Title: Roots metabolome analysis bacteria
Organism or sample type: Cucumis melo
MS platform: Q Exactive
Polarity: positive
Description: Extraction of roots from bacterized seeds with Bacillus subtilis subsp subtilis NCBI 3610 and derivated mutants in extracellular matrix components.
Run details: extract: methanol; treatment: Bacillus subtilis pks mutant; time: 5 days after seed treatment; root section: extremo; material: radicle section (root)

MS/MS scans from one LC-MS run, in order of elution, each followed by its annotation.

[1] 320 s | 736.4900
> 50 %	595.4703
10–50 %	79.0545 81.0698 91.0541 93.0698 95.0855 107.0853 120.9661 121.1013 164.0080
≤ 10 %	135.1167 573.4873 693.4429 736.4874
Likely formula C39H72NO8P ([M+Na]+, ion C39H72NNaO8P+). Likely class: Glycerophospholipids. Confidence 0.92.
Peak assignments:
79.0545 C6H7+
81.0698 C6H9+
91.0541 C7H7+
93.0698 C7H9+
95.0855 C7H11+
107.0853 C8H11+
121.1013 C9H13+
135.1167 C10H15+
164.0080 C2H8NNaO4P+
693.4429 C37H67NaO8P+
736.4874 precursor

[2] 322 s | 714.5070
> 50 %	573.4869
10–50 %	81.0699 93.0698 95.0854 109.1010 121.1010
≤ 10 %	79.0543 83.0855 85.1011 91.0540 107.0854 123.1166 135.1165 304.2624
[M+H]+ of PE 34:3, C39H72NO8P (rule-based lipid annotation). Only the total of carbons and double bonds is known.
Peak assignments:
79.0543 C6H7+
81.0699 C6H9+
83.0855 C6H11+
85.1011 C6H13+
91.0540 C7H7+
93.0698 C7H9+
95.0854 C7H11+
107.0854 C8H11+
109.1010 C8H13+
121.1010 C9H13+
123.1166 C9H15+
135.1165 C10H15+
304.2624 C20H34NO+
573.4869 C37H65O4+

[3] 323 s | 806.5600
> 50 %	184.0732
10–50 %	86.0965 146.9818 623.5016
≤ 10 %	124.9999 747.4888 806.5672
Not annotated.

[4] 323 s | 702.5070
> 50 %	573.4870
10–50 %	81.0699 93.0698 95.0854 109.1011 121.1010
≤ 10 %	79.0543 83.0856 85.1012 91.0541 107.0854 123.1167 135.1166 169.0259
Composition C38H73NO8P+; not identified further. Likely class: Glycerophospholipids. Confidence 0.99.
Peak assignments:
79.0543 C6H7+
81.0699 C6H9+
83.0856 C6H11+
85.1012 C6H13+
91.0541 C7H7+
93.0698 C7H9+
95.0854 C7H11+
107.0854 C8H11+
109.1011 C8H13+
121.1010 C9H13+
123.1167 C9H15+
135.1166 C10H15+
169.0259 C4H10O5P+
573.4870 C37H65O4+

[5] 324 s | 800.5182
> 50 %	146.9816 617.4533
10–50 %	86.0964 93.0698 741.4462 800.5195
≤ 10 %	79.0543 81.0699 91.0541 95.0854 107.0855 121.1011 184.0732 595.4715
Likely formula C44H76NO8P ([M+Na]+, ion C44H76NNaO8P+). Likely class: Glycerophospholipids. Confidence 0.95.
Peak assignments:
79.0543 C6H7+
81.0699 C6H9+
86.0964 C5H12N+
91.0541 C7H7+
93.0698 C7H9+
95.0854 C7H11+
107.0855 C8H11+
121.1011 C9H13+
146.9816 C2H5NaO4P+
741.4462 C41H67NaO8P+
800.5195 precursor

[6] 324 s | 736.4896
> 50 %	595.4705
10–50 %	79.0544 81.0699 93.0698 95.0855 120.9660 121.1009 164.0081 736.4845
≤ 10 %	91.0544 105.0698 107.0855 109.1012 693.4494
Likely formula C39H72NO8P ([M+Na]+, ion C39H72NNaO8P+). Likely class: Glycerophospholipids. Confidence 0.91.
Peak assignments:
79.0544 C6H7+
81.0699 C6H9+
91.0544 C7H7+
93.0698 C7H9+
95.0855 C7H11+
105.0698 C8H9+
107.0855 C8H11+
109.1012 C8H13+
121.1009 C9H13+
164.0081 C2H8NNaO4P+
736.4845 precursor

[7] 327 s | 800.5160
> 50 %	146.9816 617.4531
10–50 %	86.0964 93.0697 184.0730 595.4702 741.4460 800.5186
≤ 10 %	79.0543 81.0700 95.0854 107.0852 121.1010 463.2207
Likely formula C44H76NO8P ([M+Na]+, ion C44H76NNaO8P+). Likely class: Glycerophospholipids. Confidence 0.95.
Peak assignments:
79.0543 C6H7+
81.0700 C6H9+
86.0964 C5H12N+
93.0697 C7H9+
95.0854 C7H11+
107.0852 C8H11+
121.1010 C9H13+
146.9816 C2H5NaO4P+
463.2207 C23H37NaO6P+
741.4460 C41H67NaO8P+
800.5186 precursor

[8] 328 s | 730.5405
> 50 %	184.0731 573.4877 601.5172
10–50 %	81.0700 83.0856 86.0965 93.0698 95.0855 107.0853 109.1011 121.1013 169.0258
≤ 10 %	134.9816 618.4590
phosphatidylcholine; PC 32:2; C40H76NO8P; [M+H]+.
Peak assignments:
81.0700 C6H9+
83.0856 C6H11+
86.0965 C5H12N+
93.0698 C7H9+
95.0855 C7H11+
107.0853 C8H11+
109.1011 C8H13+
121.1013 C9H13+
169.0258 C4H10O5P+
184.0731 C5H15NO4P+
573.4877 C37H65O4+
601.5172 C39H69O4+

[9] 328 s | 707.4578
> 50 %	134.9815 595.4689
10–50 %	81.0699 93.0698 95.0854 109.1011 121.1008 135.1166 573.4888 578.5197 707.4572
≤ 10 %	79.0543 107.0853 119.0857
Likely formula C38H69O8P ([M+Na]+, ion C38H69NaO8P+). Likely class: Glycerophospholipids. Confidence 0.93.
Peak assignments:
79.0543 C6H7+
81.0699 C6H9+
93.0698 C7H9+
95.0854 C7H11+
107.0853 C8H11+
109.1011 C8H13+
119.0857 C9H11+
121.1008 C9H13+
134.9815 CH5NaO4P+
135.1166 C10H15+
573.4888 C37H65O4+
707.4572 precursor
Chance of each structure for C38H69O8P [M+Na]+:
30% CCC=CCC=CCC=CCCCCCCCC(=O)OC(COC(=O)CCCCCCCCCCCCCCC)COP(=O)(O)OC
4% CCC=CCC=CCC=CCCCCCCCC(=O)OCC(COP(=O)(O)OC)OC(=O)CCCCCCCCCCCCCCC (in silico)
3% CCCCC=CCC=CCCCCCCCC(=O)OC(COC(=O)CCCCCCCC=CCCCCCCC)COP(=O)(O)OC
63% something else

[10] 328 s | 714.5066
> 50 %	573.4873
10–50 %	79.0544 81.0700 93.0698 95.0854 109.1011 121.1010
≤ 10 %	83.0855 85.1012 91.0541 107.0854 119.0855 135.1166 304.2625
[M+H]+ of PE 34:3, C39H72NO8P (rule-based lipid annotation). Only the total of carbons and double bonds is known.
Peak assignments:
79.0544 C6H7+
81.0700 C6H9+
83.0855 C6H11+
85.1012 C6H13+
91.0541 C7H7+
93.0698 C7H9+
95.0854 C7H11+
107.0854 C8H11+
109.1011 C8H13+
119.0855 C9H11+
121.1010 C9H13+
135.1166 C10H15+
304.2625 C20H34NO+
573.4873 C37H65O4+

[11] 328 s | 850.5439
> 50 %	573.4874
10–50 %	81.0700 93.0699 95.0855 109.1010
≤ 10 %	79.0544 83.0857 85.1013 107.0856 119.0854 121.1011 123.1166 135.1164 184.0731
Lipid: PI 34:3 (C43H77O13P, [M+NH4]+).
Peak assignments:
79.0544 C6H7+
81.0700 C6H9+
83.0857 C6H11+
85.1013 C6H13+
93.0699 C7H9+
95.0855 C7H11+
107.0856 C8H11+
109.1010 C8H13+
121.1011 C9H13+
123.1166 C9H15+
135.1164 C10H15+
573.4874 C37H65O4+

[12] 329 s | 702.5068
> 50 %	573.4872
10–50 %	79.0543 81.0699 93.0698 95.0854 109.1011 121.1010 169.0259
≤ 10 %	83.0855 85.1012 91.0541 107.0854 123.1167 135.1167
Composition C38H73NO8P+; not identified further. Likely class: Glycerophospholipids. Confidence 0.99.
Peak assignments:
79.0543 C6H7+
81.0699 C6H9+
83.0855 C6H11+
85.1012 C6H13+
91.0541 C7H7+
93.0698 C7H9+
95.0854 C7H11+
107.0854 C8H11+
109.1011 C8H13+
121.1010 C9H13+
123.1167 C9H15+
135.1167 C10H15+
169.0259 C4H10O5P+
573.4872 C37H65O4+

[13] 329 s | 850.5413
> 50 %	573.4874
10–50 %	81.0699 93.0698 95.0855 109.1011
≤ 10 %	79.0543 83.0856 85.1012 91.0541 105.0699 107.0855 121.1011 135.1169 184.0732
PI 34:3, C43H77O13P, [M+NH4]+; phosphatidylinositol by its class-specific fragments. Only the total of carbons and double bonds is known.
Peak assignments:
79.0543 C6H7+
81.0699 C6H9+
83.0856 C6H11+
85.1012 C6H13+
91.0541 C7H7+
93.0698 C7H9+
95.0855 C7H11+
105.0699 C8H9+
107.0855 C8H11+
109.1011 C8H13+
121.1011 C9H13+
135.1169 C10H15+
573.4874 C37H65O4+

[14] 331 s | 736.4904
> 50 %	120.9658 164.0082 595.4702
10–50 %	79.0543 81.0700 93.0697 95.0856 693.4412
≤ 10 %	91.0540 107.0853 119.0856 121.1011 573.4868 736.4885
Composition C39H72NNaO8P+; not identified further. Likely class: Glycerophospholipids. Confidence 0.92.
Peak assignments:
79.0543 C6H7+
81.0700 C6H9+
91.0540 C7H7+
93.0697 C7H9+
95.0856 C7H11+
107.0853 C8H11+
119.0856 C9H11+
121.1011 C9H13+
164.0082 C2H8NNaO4P+
736.4885 precursor

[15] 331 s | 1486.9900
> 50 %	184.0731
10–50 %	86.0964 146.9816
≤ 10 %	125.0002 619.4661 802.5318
Unknown.

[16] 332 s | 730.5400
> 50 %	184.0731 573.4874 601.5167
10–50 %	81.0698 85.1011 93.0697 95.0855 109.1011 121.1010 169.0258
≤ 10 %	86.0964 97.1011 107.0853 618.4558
Level 3: PC 32:2 | C40H76NO8P | [M+H]+.
Peak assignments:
81.0698 C6H9+
85.1011 C6H13+
86.0964 C5H12N+
93.0697 C7H9+
95.0855 C7H11+
97.1011 C7H13+
107.0853 C8H11+
109.1011 C8H13+
121.1010 C9H13+
169.0258 C4H10O5P+
184.0731 C5H15NO4P+
573.4874 C37H65O4+
601.5167 C39H69O4+

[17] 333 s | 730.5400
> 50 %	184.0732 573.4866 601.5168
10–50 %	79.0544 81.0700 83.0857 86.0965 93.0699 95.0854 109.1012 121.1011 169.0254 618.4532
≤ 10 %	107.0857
PC 32:2, C40H76NO8P, [M+H]+; phosphatidylcholine by its class-specific fragments.
Peak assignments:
79.0544 C6H7+
81.0700 C6H9+
83.0857 C6H11+
86.0965 C5H12N+
93.0699 C7H9+
95.0854 C7H11+
107.0857 C8H11+
109.1012 C8H13+
121.1011 C9H13+
169.0254 C4H10O5P+
184.0732 C5H15NO4P+
573.4866 C37H65O4+
601.5168 C39H69O4+

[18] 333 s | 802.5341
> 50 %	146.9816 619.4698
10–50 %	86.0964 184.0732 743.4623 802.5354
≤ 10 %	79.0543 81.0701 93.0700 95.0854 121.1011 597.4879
Lipid PC 36:5 (C44H78NO8P, [M+Na]+); chains and positions are not fixed. Confidence 0.94.
Peak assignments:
79.0543 C6H7+
81.0701 C6H9+
86.0964 C5H12N+
93.0700 C7H9+
95.0854 C7H11+
146.9816 C2H5NaO4P+
597.4879 C39H65O4+
743.4623 C41H69NaO8P+
802.5354 precursor

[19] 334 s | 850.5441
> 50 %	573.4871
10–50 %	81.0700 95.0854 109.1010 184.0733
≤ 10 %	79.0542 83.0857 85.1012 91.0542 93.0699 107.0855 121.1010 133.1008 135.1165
PI 34:3, C43H77O13P, [M+NH4]+; phosphatidylinositol by its class-specific fragments. Only the total of carbons and double bonds is known.
Peak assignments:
79.0542 C6H7+
81.0700 C6H9+
83.0857 C6H11+
85.1012 C6H13+
91.0542 C7H7+
93.0699 C7H9+
95.0854 C7H11+
107.0855 C8H11+
109.1010 C8H13+
121.1010 C9H13+
133.1008 C10H13+
135.1165 C10H15+
573.4871 C37H65O4+

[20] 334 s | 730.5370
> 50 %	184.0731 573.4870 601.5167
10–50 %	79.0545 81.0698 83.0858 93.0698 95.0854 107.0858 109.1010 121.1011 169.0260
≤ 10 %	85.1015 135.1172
Composition C40H77NO8P+; not identified further. Likely class: Glycerophospholipids. Confidence 0.95.
Peak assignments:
79.0545 C6H7+
81.0698 C6H9+
83.0858 C6H11+
85.1015 C6H13+
93.0698 C7H9+
95.0854 C7H11+
107.0858 C8H11+
109.1010 C8H13+
121.1011 C9H13+
135.1172 C10H15+
169.0260 C4H10O5P+
184.0731 C5H15NO4P+
573.4870 C37H65O4+
601.5167 C39H69O4+

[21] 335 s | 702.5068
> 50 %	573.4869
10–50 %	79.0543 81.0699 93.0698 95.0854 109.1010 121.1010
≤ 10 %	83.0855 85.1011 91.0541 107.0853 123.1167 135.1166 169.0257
Composition C38H73NO8P+; not identified further. Likely class: Glycerophospholipids. Confidence 0.99.
Peak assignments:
79.0543 C6H7+
81.0699 C6H9+
83.0855 C6H11+
85.1011 C6H13+
91.0541 C7H7+
93.0698 C7H9+
95.0854 C7H11+
107.0853 C8H11+
109.1010 C8H13+
121.1010 C9H13+
123.1167 C9H15+
135.1166 C10H15+
169.0257 C4H10O5P+
573.4869 C37H65O4+

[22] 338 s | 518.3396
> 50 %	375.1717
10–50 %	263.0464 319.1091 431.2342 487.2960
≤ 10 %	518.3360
No confident match or formula.

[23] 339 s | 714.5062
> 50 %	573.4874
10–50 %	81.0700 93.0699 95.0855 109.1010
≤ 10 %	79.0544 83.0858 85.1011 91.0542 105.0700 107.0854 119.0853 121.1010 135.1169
Lipid: PE 34:3 (C39H72NO8P, [M+H]+).
Peak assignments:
79.0544 C6H7+
81.0700 C6H9+
83.0858 C6H11+
85.1011 C6H13+
91.0542 C7H7+
93.0699 C7H9+
95.0855 C7H11+
105.0700 C8H9+
107.0854 C8H11+
109.1010 C8H13+
119.0853 C9H11+
121.1010 C9H13+
135.1169 C10H15+
573.4874 C37H65O4+

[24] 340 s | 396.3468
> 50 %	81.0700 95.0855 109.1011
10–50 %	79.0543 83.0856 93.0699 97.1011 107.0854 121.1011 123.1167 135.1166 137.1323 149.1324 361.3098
Composition C24H46NO3+; not identified further. Confidence 1.00.
Peak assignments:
79.0543 C6H7+
81.0700 C6H9+
83.0856 C6H11+
93.0699 C7H9+
95.0855 C7H11+
97.1011 C7H13+
107.0854 C8H11+
109.1011 C8H13+
121.1011 C9H13+
123.1167 C9H15+
135.1166 C10H15+
137.1323 C10H17+
149.1324 C11H17+
361.3098 C24H41O2+

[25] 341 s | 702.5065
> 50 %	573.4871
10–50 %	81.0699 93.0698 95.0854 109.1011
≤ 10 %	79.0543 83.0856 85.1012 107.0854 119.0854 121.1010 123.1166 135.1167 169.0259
Composition C38H73NO8P+; not identified further. Likely class: Glycerophospholipids. Confidence 0.99.
Peak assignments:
79.0543 C6H7+
81.0699 C6H9+
83.0856 C6H11+
85.1012 C6H13+
93.0698 C7H9+
95.0854 C7H11+
107.0854 C8H11+
109.1011 C8H13+
119.0854 C9H11+
121.1010 C9H13+
123.1166 C9H15+
135.1167 C10H15+
169.0259 C4H10O5P+
573.4871 C37H65O4+

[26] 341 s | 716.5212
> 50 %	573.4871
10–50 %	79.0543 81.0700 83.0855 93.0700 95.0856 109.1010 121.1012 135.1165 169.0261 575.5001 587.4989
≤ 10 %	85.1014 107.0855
Composition C39H75NO8P+; not identified further. Likely class: Glycerophospholipids. Confidence 1.00.
Peak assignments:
79.0543 C6H7+
81.0700 C6H9+
83.0855 C6H11+
85.1014 C6H13+
93.0700 C7H9+
95.0856 C7H11+
107.0855 C8H11+
109.1010 C8H13+
121.1012 C9H13+
135.1165 C10H15+
169.0261 C4H10O5P+
573.4871 C37H65O4+

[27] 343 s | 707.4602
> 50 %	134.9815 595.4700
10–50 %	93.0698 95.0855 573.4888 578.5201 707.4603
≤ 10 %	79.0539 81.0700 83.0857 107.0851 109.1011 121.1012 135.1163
Likely formula C38H69O8P ([M+Na]+, ion C38H69NaO8P+). Likely class: Glycerophospholipids. Confidence 0.94.
Peak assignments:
79.0539 C6H7+
81.0700 C6H9+
83.0857 C6H11+
93.0698 C7H9+
95.0855 C7H11+
107.0851 C8H11+
109.1011 C8H13+
121.1012 C9H13+
134.9815 CH5NaO4P+
135.1163 C10H15+
573.4888 C37H65O4+
707.4603 precursor
Chance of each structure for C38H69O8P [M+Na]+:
30% CCC=CCC=CCC=CCCCCCCCC(=O)OC(COC(=O)CCCCCCCCCCCCCCC)COP(=O)(O)OC
4% CCC=CCC=CCC=CCCCCCCCC(=O)OCC(COP(=O)(O)OC)OC(=O)CCCCCCCCCCCCCCC (in silico)
3% CCCCC=CCC=CCCCCCCCC(=O)OC(COC(=O)CCCCCCCC=CCCCCCCC)COP(=O)(O)OC
63% something else

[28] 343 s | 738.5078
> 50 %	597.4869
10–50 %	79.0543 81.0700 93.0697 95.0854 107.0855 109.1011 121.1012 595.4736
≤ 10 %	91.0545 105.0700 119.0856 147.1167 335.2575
phosphatidylethanolamine; PE 36:5; C41H72NO8P; [M+H]+. Only the total of carbons and double bonds is known.
Peak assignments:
79.0543 C6H7+
81.0700 C6H9+
91.0545 C7H7+
93.0697 C7H9+
95.0854 C7H11+
105.0700 C8H9+
107.0855 C8H11+
109.1011 C8H13+
119.0856 C9H11+
121.1012 C9H13+
147.1167 C11H15+
335.2575 C21H35O3+
595.4736 C39H63O4+
597.4869 C39H65O4+

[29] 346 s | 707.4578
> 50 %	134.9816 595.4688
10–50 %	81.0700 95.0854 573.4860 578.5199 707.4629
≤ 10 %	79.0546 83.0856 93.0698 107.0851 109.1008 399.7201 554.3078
Likely formula C38H69O8P ([M+Na]+, ion C38H69NaO8P+). Likely class: Glycerophospholipids. Confidence 0.94.
Peak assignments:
79.0546 C6H7+
81.0700 C6H9+
83.0856 C6H11+
93.0698 C7H9+
95.0854 C7H11+
107.0851 C8H11+
109.1008 C8H13+
134.9816 CH5NaO4P+
707.4629 precursor
Chance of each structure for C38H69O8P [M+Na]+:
30% CCC=CCC=CCC=CCCCCCCCC(=O)OC(COC(=O)CCCCCCCCCCCCCCC)COP(=O)(O)OC
4% CCC=CCC=CCC=CCCCCCCCC(=O)OCC(COP(=O)(O)OC)OC(=O)CCCCCCCCCCCCCCC (in silico)
3% CCCCC=CCC=CCCCCCCCC(=O)OC(COC(=O)CCCCCCCC=CCCCCCCC)COP(=O)(O)OC
63% something else

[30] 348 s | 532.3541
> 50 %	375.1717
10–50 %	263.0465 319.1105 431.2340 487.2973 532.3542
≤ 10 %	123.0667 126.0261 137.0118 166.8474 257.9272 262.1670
Unknown.

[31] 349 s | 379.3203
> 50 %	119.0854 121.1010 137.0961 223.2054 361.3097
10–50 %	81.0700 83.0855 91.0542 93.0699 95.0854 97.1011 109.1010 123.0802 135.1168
Composition C24H43O3+; not identified further. Confidence 0.97.
Peak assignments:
81.0700 C6H9+
83.0855 C6H11+
91.0542 C7H7+
93.0699 C7H9+
95.0854 C7H11+
97.1011 C7H13+
109.1010 C8H13+
119.0854 C9H11+
121.1010 C9H13+
123.0802 C8H11O+
135.1168 C10H15+
137.0961 C9H13O+
223.2054 C15H27O+
361.3097 C24H41O2+

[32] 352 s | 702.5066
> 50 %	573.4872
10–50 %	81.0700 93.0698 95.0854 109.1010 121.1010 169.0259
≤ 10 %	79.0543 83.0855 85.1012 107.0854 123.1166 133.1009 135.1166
Composition C38H73NO8P+; not identified further. Likely class: Glycerophospholipids. Confidence 0.99.
Peak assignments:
79.0543 C6H7+
81.0700 C6H9+
83.0855 C6H11+
85.1012 C6H13+
93.0698 C7H9+
95.0854 C7H11+
107.0854 C8H11+
109.1010 C8H13+
121.1010 C9H13+
123.1166 C9H15+
133.1009 C10H13+
135.1166 C10H15+
169.0259 C4H10O5P+
573.4872 C37H65O4+

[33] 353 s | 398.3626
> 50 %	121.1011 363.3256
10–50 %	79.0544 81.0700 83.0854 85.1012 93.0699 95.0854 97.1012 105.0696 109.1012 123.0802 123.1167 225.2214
Likely formula C24H44O3 ([M+NH4]+, ion C24H48NO3+). Confidence 0.99.
Peak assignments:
79.0544 C6H7+
81.0700 C6H9+
83.0854 C6H11+
85.1012 C6H13+
93.0699 C7H9+
95.0854 C7H11+
97.1012 C7H13+
105.0696 C8H9+
109.1012 C8H13+
121.1011 C9H13+
123.0802 C8H11O+
123.1167 C9H15+
225.2214 C15H29O+
363.3256 C24H43O2+
